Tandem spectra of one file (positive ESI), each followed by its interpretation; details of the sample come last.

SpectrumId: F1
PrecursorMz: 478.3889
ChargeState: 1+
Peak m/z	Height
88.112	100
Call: Ion formula C29H52NO4+; adduct and structure open. Confidence 0.97. RT 1223 s. Energy setting: 30.
Peaks: m/z 88.112 C5H14N+

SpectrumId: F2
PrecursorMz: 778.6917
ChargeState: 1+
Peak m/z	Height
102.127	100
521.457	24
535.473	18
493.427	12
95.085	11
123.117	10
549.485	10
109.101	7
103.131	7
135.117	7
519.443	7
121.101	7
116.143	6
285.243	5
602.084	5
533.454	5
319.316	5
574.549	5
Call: Ion formula C48H92NO6+; adduct and structure open. Class: Glycerolipids. Confidence 0.98. RT 1226 s. Energy setting: 30.
Peaks: m/z 95.085 C7H11+; m/z 109.101 C8H13+; m/z 121.101 C9H13+; m/z 123.117 C9H15+; m/z 135.117 C10H15+; m/z 521.457 C33H61O4+; m/z 533.454 C34H61O4+; m/z 535.473 C34H63O4+

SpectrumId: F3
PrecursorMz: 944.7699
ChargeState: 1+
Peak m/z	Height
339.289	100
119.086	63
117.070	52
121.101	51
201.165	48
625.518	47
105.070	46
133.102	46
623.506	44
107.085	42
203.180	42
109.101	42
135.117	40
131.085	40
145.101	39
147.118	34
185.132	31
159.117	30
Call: Ion formula C61H102NO6+; adduct and structure open. Confidence 1.00. RT 1223 s. Energy setting: 30.
Peaks: m/z 105.070 C8H9+; m/z 107.085 C8H11+; m/z 109.101 C8H13+; m/z 117.070 C9H9+; m/z 119.086 C9H11+; m/z 121.101 C9H13+; m/z 131.085 C10H11+; m/z 133.102 C10H13+; m/z 135.117 C10H15+; m/z 145.101 C11H13+; m/z 147.118 C11H15+; m/z 159.117 C12H15+; m/z 185.132 C14H17+; m/z 203.180 C15H23+; m/z 339.289 C21H39O3+; m/z 623.506 C44H65NO+•; m/z 625.518 C41H69O4+

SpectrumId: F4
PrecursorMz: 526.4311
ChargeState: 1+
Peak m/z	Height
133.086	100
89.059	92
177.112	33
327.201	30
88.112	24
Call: Ion formula C27H60NO8+; adduct and structure open. Confidence 0.94. RT 1226 s. Energy setting: 30.
Peaks: m/z 327.201 C14H31O8+

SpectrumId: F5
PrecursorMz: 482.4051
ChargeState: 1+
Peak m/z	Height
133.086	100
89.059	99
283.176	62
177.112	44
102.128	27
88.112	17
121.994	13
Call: Ion formula C25H56NO7+; adduct and structure open. Confidence 0.98. RT 1220 s. Energy setting: 30.
Peaks: m/z 283.176 C12H27O7+

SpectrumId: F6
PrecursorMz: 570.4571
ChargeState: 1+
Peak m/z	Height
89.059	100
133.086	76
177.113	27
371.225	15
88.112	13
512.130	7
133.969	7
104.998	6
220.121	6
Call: Likely formula C29H60O9 ([M+NH4]+, ion C29H64NO9+). Class: Organooxygen compounds. Confidence 0.94. RT 1225 s. Energy setting: 30.
Peaks: m/z 89.059 C4H9O2+; m/z 133.086 C6H13O3+; m/z 177.113 C8H17O4+
Candidates for C29H60O9 [M+NH4]+, with the chance of each: CCCCCCCCCCCC(C)OCCOCCOCCOCCOCCOCCOCCOCCO 0.26; CCCCCCCCCCCCCOCCOCCOCCOCCOCCOCCOCCOCCO 0.14; CCCCCCCCCCC(CC)OCCOCCOCCOCCOCCOCCOCCOCCO (in silico) 0.04; CCCCCCC(CCCCCC)OCCOCCOCCOCCOCCOCCOCCOCCO (in silico) 0.03; something else 0.53

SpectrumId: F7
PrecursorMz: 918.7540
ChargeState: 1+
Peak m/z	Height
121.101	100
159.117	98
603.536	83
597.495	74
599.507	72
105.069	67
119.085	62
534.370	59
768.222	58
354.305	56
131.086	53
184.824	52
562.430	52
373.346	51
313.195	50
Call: Ion formula C59H100NO6+; adduct and structure open. Confidence 0.99. RT 1225 s. Energy setting: 30.
Peaks: m/z 105.069 C8H9+; m/z 119.085 C9H11+; m/z 121.101 C9H13+; m/z 159.117 C12H15+; m/z 313.195 C24H25+; m/z 373.346 C26H45O+; m/z 534.370 C35H50O4+•; m/z 603.536 C42H69NO+•

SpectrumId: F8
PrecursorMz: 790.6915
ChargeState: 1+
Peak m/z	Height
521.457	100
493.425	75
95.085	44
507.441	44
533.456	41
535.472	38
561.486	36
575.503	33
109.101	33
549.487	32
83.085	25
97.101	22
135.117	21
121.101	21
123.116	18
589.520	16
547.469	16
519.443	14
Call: Lipid: TG 46:3 (C49H88O6, [M+NH4]+). RT 1222 s. Energy setting: 30.
Peaks: m/z 83.085 C6H11+; m/z 95.085 C7H11+; m/z 97.101 C7H13+; m/z 109.101 C8H13+; m/z 121.101 C9H13+; m/z 123.116 C9H15+; m/z 135.117 C10H15+; m/z 493.425 C31H57O4+; m/z 507.441 C32H59O4+; m/z 521.457 C33H61O4+; m/z 533.456 C34H61O4+; m/z 535.472 C34H63O4+; m/z 549.487 C35H65O4+; m/z 561.486 C36H65O4+; m/z 575.503 C37H67O4+

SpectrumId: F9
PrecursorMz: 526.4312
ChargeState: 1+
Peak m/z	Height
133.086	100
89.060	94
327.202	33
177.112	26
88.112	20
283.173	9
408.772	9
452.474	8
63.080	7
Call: Ion formula C27H60NO8+; adduct and structure open. Confidence 0.99. RT 1220 s. Energy setting: 30.
Peaks: m/z 327.202 C14H31O8+

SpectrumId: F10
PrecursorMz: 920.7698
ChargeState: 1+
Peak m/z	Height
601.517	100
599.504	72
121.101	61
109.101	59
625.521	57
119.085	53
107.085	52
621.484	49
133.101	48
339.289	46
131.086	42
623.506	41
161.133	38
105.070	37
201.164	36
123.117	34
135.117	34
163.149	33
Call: Ion formula C59H102NO6+; adduct and structure open. Class: Glycerolipids. Confidence 1.00. RT 1224 s. Energy setting: 30.
Peaks: m/z 105.070 C8H9+; m/z 107.085 C8H11+; m/z 109.101 C8H13+; m/z 119.085 C9H11+; m/z 121.101 C9H13+; m/z 123.117 C9H15+; m/z 131.086 C10H11+; m/z 133.101 C10H13+; m/z 135.117 C10H15+; m/z 201.164 C15H21+; m/z 339.289 C21H39O3+; m/z 599.504 C42H65NO+•; m/z 601.517 C39H69O4+

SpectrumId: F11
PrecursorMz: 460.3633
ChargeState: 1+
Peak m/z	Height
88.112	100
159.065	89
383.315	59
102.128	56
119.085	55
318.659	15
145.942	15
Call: Ion formula C25H50NO6+; adduct and structure open. Confidence 0.96. RT 1223 s. Energy setting: 30.
Peaks: m/z 119.085 C9H11+; m/z 159.065 C7H11O4+; m/z 383.315 C23H43O4+ loss of C2H7NO2

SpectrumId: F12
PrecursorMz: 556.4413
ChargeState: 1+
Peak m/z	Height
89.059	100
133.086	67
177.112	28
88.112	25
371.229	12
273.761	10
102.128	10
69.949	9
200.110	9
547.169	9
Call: Ion formula C28H62NO9+; adduct and structure open. Confidence 1.00. RT 1227 s. Energy setting: 30.
Peaks: m/z 89.059 C4H9O2+; m/z 133.086 C6H13O3+; m/z 177.112 C8H17O4+

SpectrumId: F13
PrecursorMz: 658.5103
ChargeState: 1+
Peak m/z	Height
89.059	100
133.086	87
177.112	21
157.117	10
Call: Likely formula C33H68O11 ([M+NH4]+, ion C33H72NO11+). Confidence 0.94. RT 1225 s. Energy setting: 30.
Peaks: m/z 89.059 C4H9O2+; m/z 133.086 C6H13O3+; m/z 177.112 C8H17O4+
Candidates for C33H68O11 [M+NH4]+, with the chance of each: C13-Alcohol-10-ethoxylate, CCCCCCCCCCCCCOCCOCCOCCOCCOCCOCCOCCOCCOCCOCCO 0.30; CC(C)CCCCCCCCCCOCCOCCOCCOCCOCCOCCOCCOCCOCCOCCO 0.04; something else 0.66

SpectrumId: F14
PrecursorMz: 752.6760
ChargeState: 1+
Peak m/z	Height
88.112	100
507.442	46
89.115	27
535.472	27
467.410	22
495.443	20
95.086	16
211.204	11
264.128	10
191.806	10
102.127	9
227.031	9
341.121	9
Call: Ion formula C46H90NO6+; adduct and structure open. Confidence 0.99. RT 1219 s. Energy setting: 30.
Peaks: m/z 95.086 C7H11+; m/z 467.410 C29H55O4+; m/z 535.472 C34H63O4+

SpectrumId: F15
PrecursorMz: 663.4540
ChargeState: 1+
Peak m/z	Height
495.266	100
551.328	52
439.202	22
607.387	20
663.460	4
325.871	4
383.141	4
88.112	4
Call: Putatively Tris(2,4-di-tert-butylphenyl)phosphate (C42H63O4P, [M+H]+): CC(C)(C)c1ccc(OP(=O)(Oc2ccc(C(C)(C)C)cc2C(C)(C)C)Oc2ccc(C(C)(C)C)cc2C(C)(C)C)c(C(C)(C)C)c1 Isomers are not excluded. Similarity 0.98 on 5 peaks. RT 1225 s. Energy setting: 30.
Peaks: m/z 383.141 C22H24O4P+; m/z 439.202 C26H32O4P+; m/z 495.266 C30H40O4P+; m/z 551.328 C34H48O4P+; m/z 663.460 C42H64O4P+ precursor

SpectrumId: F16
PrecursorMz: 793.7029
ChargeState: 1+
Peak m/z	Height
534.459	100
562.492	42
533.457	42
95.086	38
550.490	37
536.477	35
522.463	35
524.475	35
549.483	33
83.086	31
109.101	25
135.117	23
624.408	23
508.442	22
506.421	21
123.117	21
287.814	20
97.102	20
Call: Ion formula C48H93N2O6+; adduct and structure open. Another ion of the same compound would help confirm this. Confidence 0.96. RT 1219 s. Energy setting: 30.
Peaks: m/z 83.086 C6H11+; m/z 95.086 C7H11+; m/z 97.102 C7H13+; m/z 109.101 C8H13+; m/z 123.117 C9H15+; m/z 135.117 C10H15+; m/z 506.421 C31H56NO4+; m/z 533.457 C34H61O4+; m/z 549.483 C30H65N2O6+

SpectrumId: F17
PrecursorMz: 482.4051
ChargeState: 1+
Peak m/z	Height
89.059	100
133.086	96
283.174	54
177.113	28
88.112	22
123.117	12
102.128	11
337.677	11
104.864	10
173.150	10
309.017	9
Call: Ion formula C25H56NO7+; adduct and structure open. Confidence 0.98. RT 1226 s. Energy setting: 30.
Peaks: m/z 123.117 C9H15+; m/z 283.174 C12H27O7+

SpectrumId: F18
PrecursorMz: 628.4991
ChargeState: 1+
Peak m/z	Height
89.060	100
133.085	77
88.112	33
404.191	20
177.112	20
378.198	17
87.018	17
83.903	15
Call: Ion formula C32H70NO10+; adduct and structure open. Confidence 0.96. RT 1221 s. Energy setting: 30.
Peaks: m/z 89.060 C4H9O2+; m/z 133.085 C6H13O3+; m/z 177.112 C8H17O4+

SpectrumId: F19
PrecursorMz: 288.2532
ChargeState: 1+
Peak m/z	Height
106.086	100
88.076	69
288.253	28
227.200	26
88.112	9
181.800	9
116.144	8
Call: [M+H]+ of C16H33NO3: Lauryl diethanolamide, CCCCCCCCCCCC(=O)N(CCO)CCO, or an isomer much like it. Class: Fatty Acyls. Confidence 0.98. RT 1222 s. Energy setting: 30.
Peaks: m/z 88.076 C4H10NO+; m/z 88.112 C5H14N+; m/z 106.086 C4H12NO2+; m/z 227.200 C14H27O2+ loss of C2H7NO; m/z 288.253 C16H34NO3+ precursor
Candidates for C16H33NO3 [M+H]+, with the chance of each: Lauryl diethanolamide, CCCCCCCCCCCC(=O)N(CCO)CCO 0.16; something else 0.84

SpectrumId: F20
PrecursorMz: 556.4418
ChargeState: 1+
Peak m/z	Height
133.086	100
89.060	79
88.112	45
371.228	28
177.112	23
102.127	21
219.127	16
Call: Ion formula C28H62NO9+; adduct and structure open. Confidence 1.00. RT 1220 s. Energy setting: 30.
Peaks: m/z 89.060 C4H9O2+; m/z 133.086 C6H13O3+; m/z 177.112 C8H17O4+; m/z 371.228 C16H35O9+

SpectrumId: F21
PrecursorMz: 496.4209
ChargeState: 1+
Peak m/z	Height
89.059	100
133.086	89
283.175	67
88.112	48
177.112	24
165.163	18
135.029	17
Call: Ion formula C26H58NO7+; adduct and structure open. Confidence 0.92. RT 1225 s. Energy setting: 30.
Peaks: m/z 135.029 C4H7O5+; m/z 165.163 C12H21+; m/z 283.175 C12H27O7+

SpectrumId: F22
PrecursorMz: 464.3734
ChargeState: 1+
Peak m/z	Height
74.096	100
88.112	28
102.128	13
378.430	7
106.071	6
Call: Ion formula C28H50NO4+; adduct and structure open. Confidence 0.93. RT 1222 s. Energy setting: 30.
Peaks: m/z 74.096 C4H12N+; m/z 88.112 C5H14N+; m/z 102.128 C6H16N+

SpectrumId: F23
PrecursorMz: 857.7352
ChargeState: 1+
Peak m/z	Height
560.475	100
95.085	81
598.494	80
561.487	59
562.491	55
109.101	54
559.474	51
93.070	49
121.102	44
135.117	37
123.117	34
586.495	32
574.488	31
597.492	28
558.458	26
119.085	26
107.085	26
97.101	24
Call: C53H97N2O6+ fits the precursor and fragments; [M+NH4]+ of C53H93NO6. Structure not assigned. RT 1219 s. Energy setting: 30.
Peaks: m/z 93.070 C7H9+; m/z 95.085 C7H11+; m/z 97.101 C7H13+; m/z 107.085 C8H11+; m/z 109.101 C8H13+; m/z 119.085 C9H11+; m/z 121.102 C9H13+; m/z 123.117 C9H15+; m/z 135.117 C10H15+; m/z 561.487 C36H65O4+; m/z 586.495 C38H66O4+•; m/z 598.494 C39H66O4+•

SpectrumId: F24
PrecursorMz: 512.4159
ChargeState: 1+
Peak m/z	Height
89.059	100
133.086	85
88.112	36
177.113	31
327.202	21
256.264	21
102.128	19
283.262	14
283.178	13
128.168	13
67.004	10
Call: Ion formula C26H58NO8+; adduct and structure open. Confidence 0.99. RT 1227 s. Energy setting: 30.
Peaks: m/z 89.059 C4H9O2+; m/z 133.086 C6H13O3+; m/z 177.113 C8H17O4+; m/z 256.264 C16H34NO+; m/z 327.202 C14H31O8+

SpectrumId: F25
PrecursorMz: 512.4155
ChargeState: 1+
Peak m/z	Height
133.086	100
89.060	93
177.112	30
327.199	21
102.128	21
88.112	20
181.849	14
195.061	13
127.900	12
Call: Ion formula C26H58NO8+; adduct and structure open. Confidence 0.99. RT 1220 s. Energy setting: 30.
Peaks: m/z 89.060 C4H9O2+; m/z 133.086 C6H13O3+; m/z 177.112 C8H17O4+

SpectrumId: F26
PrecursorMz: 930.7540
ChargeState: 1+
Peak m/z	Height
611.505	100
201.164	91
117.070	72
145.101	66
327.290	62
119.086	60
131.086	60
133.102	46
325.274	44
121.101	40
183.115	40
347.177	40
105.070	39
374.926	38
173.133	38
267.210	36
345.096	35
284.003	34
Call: Ion formula C60H100NO6+; adduct and structure open. Confidence 1.00. RT 1220 s. Energy setting: 30.
Peaks: m/z 105.070 C8H9+; m/z 117.070 C9H9+; m/z 119.086 C9H11+; m/z 121.101 C9H13+; m/z 131.086 C10H11+; m/z 133.102 C10H13+; m/z 145.101 C11H13+; m/z 173.133 C13H17+; m/z 267.210 C20H27+; m/z 611.505 C43H65NO+•

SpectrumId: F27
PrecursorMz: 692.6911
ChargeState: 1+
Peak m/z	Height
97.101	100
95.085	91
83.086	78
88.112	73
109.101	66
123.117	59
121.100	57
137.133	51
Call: Ion formula probably C45H90NO3+. Confidence 0.71. RT 1222 s. Energy setting: 30.
Peaks: m/z 83.086 C6H11+; m/z 95.085 C7H11+; m/z 97.101 C7H13+; m/z 109.101 C8H13+; m/z 121.100 C9H13+; m/z 123.117 C9H15+; m/z 137.133 C10H17+

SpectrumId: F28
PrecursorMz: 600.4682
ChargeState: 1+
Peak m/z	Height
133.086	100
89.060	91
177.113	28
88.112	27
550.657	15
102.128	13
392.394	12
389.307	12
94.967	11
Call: Ion formula C30H66NO10+; adduct and structure open. Confidence 0.99. RT 1222 s. Energy setting: 30.
Peaks: m/z 89.060 C4H9O2+; m/z 133.086 C6H13O3+; m/z 177.113 C8H17O4+

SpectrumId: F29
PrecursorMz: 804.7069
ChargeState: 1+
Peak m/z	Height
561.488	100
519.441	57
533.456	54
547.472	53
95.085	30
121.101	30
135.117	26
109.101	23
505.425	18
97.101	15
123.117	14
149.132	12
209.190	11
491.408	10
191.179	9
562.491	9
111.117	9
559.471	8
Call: Lipid: TG 47:3 (C50H90O6, [M+NH4]+). Sum composition; the individual chains are not resolved. RT 1221 s. Energy setting: 30.
Peaks: m/z 95.085 C7H11+; m/z 97.101 C7H13+; m/z 109.101 C8H13+; m/z 111.117 C8H15+; m/z 121.101 C9H13+; m/z 123.117 C9H15+; m/z 135.117 C10H15+; m/z 149.132 C11H17+; m/z 191.179 C14H23+; m/z 209.190 C14H25O+; m/z 491.408 C31H55O4+; m/z 505.425 C32H57O4+; m/z 519.441 C33H59O4+; m/z 533.456 C34H61O4+; m/z 547.472 C35H63O4+; m/z 559.471 C36H63O4+; m/z 561.488 C36H65O4+

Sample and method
Species: Caenorhabditis elegans
Mass spectrometer: Thermo Orbitrap ID-X Tribrid
Study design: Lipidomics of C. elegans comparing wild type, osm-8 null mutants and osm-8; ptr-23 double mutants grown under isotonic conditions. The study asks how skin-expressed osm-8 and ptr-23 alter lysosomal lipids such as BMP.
Sample metadata: medium: NGM plates with OP50, 51 mM NaCl; genotype: osm-8(dr170) mutant; method: positive mode lipidomics, C18; material: whole worms (day 1 adults); time: day 1 adult
Title: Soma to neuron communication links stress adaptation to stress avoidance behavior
